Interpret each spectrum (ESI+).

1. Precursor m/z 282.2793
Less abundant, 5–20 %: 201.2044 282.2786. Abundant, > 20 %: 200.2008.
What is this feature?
Ion formula C18H36NO+; adduct and structure open. Confidence 0.96. Retention time: 467 s.
Peaks:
m/z 282.2786 C18H36NO+ precursor
m/z 200.2008 C12H26NO+

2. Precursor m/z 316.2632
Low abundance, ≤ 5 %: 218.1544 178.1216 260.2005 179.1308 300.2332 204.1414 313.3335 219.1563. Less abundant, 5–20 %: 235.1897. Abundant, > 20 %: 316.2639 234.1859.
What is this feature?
Likely formula C21H33NO ([M+H]+, ion C21H34NO+). Confidence 0.92. Retention time: 565 s.
Peaks:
m/z 316.2639 C21H34NO+ precursor
m/z 260.2005 C17H26NO+
m/z 234.1859 C15H24NO+
m/z 218.1544 C14H20NO+
m/z 178.1216 C11H16NO+
Chance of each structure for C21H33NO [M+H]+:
2,6-ditert-butyl-4-(cyclohexyliminomethyl)phenol, CC(C)(C)c1cc(C=NC2CCCCC2)cc(C(C)(C)C)c1O, p=28%
2,4-ditert-butyl-6-(cyclohexyliminomethyl)phenol, CC(C)(C)c1cc(C=NC2CCCCC2)c(O)c(C(C)(C)C)c1, p=26%
something else, p=46%

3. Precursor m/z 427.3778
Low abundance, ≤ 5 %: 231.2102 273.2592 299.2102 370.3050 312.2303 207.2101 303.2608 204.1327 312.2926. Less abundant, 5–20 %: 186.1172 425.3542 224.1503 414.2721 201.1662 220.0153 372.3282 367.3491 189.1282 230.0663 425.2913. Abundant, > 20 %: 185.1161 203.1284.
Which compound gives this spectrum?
Likely formula C26H50O4 ([M+H]+, ion C26H51O4+). Class: Fatty Acyls. Confidence 0.91. Retention time: 605 s.
Peaks:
m/z 231.2102 C17H27+
m/z 203.1284 C10H19O4+
m/z 189.1282 C13H17O+
m/z 185.1161 C10H17O3+
Chance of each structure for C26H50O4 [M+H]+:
Dioctyl sebacate, CCCCCCCCOC(=O)CCCCCCCCC(=O)OCCCCCCCC, p=46%
10-O-octan-2-yl 1-O-octyl decanedioate, CCCCCCCCOC(=O)CCCCCCCCC(=O)OC(C)CCCCCC, p=7%
something else, p=47%

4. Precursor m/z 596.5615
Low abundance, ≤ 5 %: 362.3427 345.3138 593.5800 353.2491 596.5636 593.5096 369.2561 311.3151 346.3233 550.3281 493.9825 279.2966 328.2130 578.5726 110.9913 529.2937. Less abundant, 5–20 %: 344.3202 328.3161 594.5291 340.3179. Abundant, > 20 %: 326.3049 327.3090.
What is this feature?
Ion formula C37H74NO4+; adduct and structure open. Confidence 0.94. Retention time: 716 s.
Peaks:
m/z 596.5636 C37H74NO4+ precursor
m/z 326.3049 C20H40NO2+

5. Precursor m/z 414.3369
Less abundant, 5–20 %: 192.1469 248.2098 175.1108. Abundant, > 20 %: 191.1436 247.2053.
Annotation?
Likely formula C27H40O2 ([M+NH4]+, ion C27H44NO2+). Confidence 0.96. Retention time: 507 s.
Peaks:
m/z 247.2053 C17H27O+
m/z 191.1436 C13H19O+
m/z 175.1108 C12H15O+

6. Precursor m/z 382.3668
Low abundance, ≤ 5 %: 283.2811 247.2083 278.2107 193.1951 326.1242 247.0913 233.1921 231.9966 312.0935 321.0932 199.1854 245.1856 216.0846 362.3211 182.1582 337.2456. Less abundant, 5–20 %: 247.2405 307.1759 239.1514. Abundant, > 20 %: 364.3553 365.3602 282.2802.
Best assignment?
Ion formula C24H48NO2+; adduct and structure open. Confidence 0.97. Retention time: 474 s.
Peaks:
m/z 364.3553 C24H46NO+
m/z 282.2802 C18H36NO+
m/z 193.1951 C14H25+

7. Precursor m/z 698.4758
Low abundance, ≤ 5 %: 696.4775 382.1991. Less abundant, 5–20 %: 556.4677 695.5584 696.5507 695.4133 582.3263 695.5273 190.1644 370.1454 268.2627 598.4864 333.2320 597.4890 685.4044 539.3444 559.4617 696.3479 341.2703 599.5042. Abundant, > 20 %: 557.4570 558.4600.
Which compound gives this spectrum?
Lipid: PE 33:4 (C38H68NO8P, [M+H]+). Only the total of carbons and double bonds is known. Retention time: 570 s.
Peaks:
m/z 557.4570 C36H61O4+
m/z 268.2627 C17H34NO+

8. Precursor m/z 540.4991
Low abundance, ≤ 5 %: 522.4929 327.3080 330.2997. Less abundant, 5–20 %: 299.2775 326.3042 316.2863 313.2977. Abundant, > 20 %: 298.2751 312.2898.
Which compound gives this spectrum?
Ion formula C33H66NO4+; adduct and structure open. Confidence 1.00. Retention time: 635 s.
Peaks:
m/z 326.3042 C20H40NO2+
m/z 312.2898 C19H38NO2+
m/z 298.2751 C18H36NO2+

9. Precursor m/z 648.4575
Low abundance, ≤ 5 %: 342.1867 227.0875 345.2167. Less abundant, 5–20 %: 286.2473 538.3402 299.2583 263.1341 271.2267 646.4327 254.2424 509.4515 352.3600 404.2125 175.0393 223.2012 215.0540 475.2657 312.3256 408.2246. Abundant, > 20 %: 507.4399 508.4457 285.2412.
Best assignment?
Lipid: PE 29:1 (C34H66NO8P, [M+H]+). Only the total of carbons and double bonds is known. Retention time: 564 s.
Peaks:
m/z 507.4399 C32H59O4+
m/z 312.3256 C20H42NO+
m/z 299.2583 C18H35O3+
m/z 285.2412 C17H33O3+
m/z 271.2267 C16H31O3+
m/z 175.0393 C10H7O3+

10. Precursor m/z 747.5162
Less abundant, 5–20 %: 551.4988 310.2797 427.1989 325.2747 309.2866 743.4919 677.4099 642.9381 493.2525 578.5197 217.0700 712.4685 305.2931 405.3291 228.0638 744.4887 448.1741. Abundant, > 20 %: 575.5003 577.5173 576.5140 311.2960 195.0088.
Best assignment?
Likely formula C40H75O10P ([M+H]+, ion C40H76O10P+). Class: Glycerophospholipids. Confidence 0.98. Retention time: 473 s.
Peaks:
m/z 577.5173 C37H69O4+
m/z 575.5003 C37H67O4+
m/z 325.2747 C20H37O3+
m/z 217.0700 C9H13O6+

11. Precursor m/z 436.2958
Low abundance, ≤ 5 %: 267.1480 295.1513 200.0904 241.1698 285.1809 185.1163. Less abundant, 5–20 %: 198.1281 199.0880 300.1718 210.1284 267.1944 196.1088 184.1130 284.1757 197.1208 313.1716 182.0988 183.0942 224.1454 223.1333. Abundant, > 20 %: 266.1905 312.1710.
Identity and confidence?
Likely formula C27H37N3O2 ([M+H]+, ion C27H38N3O2+). Confidence 0.96. Retention time: 426 s.
Peaks:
m/z 312.1710 C18H22N3O2+
m/z 300.1718 C17H22N3O2+
m/z 284.1757 C17H22N3O+
m/z 267.1480 C17H19N2O+
m/z 266.1905 C19H24N+
m/z 241.1698 C16H21N2+
m/z 210.1284 C15H16N+
m/z 198.1281 C14H16N+
m/z 196.1088 C9H14N3O2+

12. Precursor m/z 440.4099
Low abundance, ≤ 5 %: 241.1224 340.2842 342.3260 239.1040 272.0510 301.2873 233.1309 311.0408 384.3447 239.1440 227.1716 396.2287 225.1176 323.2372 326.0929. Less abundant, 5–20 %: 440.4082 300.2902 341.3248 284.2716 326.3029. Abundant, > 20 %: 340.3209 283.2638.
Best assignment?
Likely formula C27H53NO3 ([M+H]+, ion C27H54NO3+). Confidence 0.93. Retention time: 443 s.
Peaks:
m/z 440.4082 C27H54NO3+ precursor
m/z 340.3209 C21H42NO2+
m/z 300.2902 C18H38NO2+
m/z 283.2638 C18H35O2+
Chance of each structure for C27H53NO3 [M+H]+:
CCCCCCCCCCCCCCCC(=O)OCCN1C(C)(C)CC(O)CC1(C)C (in silico), p=21%
something else, p=79%

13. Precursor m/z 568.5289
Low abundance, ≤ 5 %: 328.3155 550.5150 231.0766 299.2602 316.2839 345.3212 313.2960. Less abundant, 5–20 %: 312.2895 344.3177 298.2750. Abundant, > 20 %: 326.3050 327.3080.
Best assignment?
Likely formula C35H69NO4 ([M+H]+, ion C35H70NO4+). Confidence 0.94. Retention time: 671 s.
Peaks:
m/z 326.3050 C20H40NO2+
m/z 312.2895 C19H38NO2+
m/z 298.2750 C18H36NO2+

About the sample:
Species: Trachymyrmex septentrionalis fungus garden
Acquired on: maXis
Method: C18 reversed phase, ESI, maXis Q-TOF
Material: fungus garden
Extract: dichloromethane/methanol
Project: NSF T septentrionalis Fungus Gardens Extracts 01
